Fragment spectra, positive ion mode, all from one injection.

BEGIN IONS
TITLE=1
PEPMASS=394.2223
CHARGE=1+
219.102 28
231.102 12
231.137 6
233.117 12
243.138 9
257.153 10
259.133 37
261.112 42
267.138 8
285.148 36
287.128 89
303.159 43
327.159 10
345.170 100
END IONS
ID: C21H32NO6+; most likely C21H28O6 as [M+NH4]+. No structure assigned. RT 8.3 min.
Peaks:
  219.102 C13H15O3+
  231.102 C14H15O3+
  233.117 C14H17O3+
  243.138 C16H19O2+
  257.153 C17H21O2+
  259.133 C16H19O3+
  261.112 C15H17O4+
  267.138 C18H19O2+
  285.148 C18H21O3+
  303.159 C18H23O4+
  327.159 C20H23O4+
  345.170 C20H25O5+

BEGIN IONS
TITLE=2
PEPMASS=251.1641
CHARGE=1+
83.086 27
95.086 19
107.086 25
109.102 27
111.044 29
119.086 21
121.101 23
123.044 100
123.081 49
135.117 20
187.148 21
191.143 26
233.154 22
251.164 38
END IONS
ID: C15H23O3+; most likely C15H22O3 as [M+H]+. No structure assigned. RT 8.3 min.
Peaks:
  83.086 C6H11+
  95.086 C7H11+
  107.086 C8H11+
  109.102 C8H13+
  111.044 C6H7O2+
  119.086 C9H11+
  123.044 C7H7O2+
  187.148 C14H19+
  191.143 C13H19O+
  233.154 C15H21O2+
  251.164 C15H23O3+ precursor

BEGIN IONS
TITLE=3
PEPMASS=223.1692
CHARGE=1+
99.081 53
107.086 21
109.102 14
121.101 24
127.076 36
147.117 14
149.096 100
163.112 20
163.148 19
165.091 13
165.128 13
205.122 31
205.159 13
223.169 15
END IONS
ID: Ion formula C14H23O2+; adduct and structure open. RT 8.3 min.
Peaks:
  99.081 C6H11O+
  107.086 C8H11+
  109.102 C8H13+
  127.076 C7H11O2+
  147.117 C11H15+
  163.112 C11H15O+
  163.148 C12H19+
  165.091 C10H13O2+
  165.128 C11H17O+
  205.159 C14H21O+
  223.169 C14H23O2+ precursor

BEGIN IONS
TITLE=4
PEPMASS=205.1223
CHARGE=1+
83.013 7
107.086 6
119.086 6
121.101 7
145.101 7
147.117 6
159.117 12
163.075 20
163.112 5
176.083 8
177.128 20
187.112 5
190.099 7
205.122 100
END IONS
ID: Ion formula C13H17O2+; adduct and structure open. RT 8.3 min.
Peaks:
  83.013 C4H3O2+
  107.086 C8H11+
  119.086 C9H11+
  145.101 C11H13+
  147.117 C11H15+
  159.117 C12H15+
  163.075 C10H11O2+
  163.112 C11H15O+
  176.083 C11H12O2+•
  177.128 C12H17O+
  187.112 C13H15O+
  190.099 C12H14O2+•
  205.122 C13H17O2+ precursor

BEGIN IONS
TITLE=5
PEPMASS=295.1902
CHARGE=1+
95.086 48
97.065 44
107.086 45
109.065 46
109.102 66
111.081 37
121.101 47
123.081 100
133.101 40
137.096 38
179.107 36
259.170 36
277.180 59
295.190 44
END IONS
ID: Level 3: related to the [M+H]+ ion of 7-methylidene-10-oxo-4-propan-2-ylundec-5-enoic acid, C=C(C=CC(CCC(=O)O)C(C)C)CCC(C)=O, with +C2H2O (+42.0106 Da). 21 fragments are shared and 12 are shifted. That gives C17H26O4 ([M+H]+). Treat the relationship as a lead only. RT 8.3 min.
Peaks:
  95.086 C7H11+
  97.065 C6H9O+
  107.086 C8H11+
  109.065 C7H9O+
  109.102 C8H13+
  111.081 C7H11O+
  179.107 C11H15O2+
  259.170 C17H23O2+
  277.180 C17H25O3+
  295.190 C17H27O4+ precursor

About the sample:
Source given for the study: environmental samples
Instrument: Q Exactive
Material: seawater dissolved organic matter
Method: positive mode
Extract: PPL solid-phase extraction
Project: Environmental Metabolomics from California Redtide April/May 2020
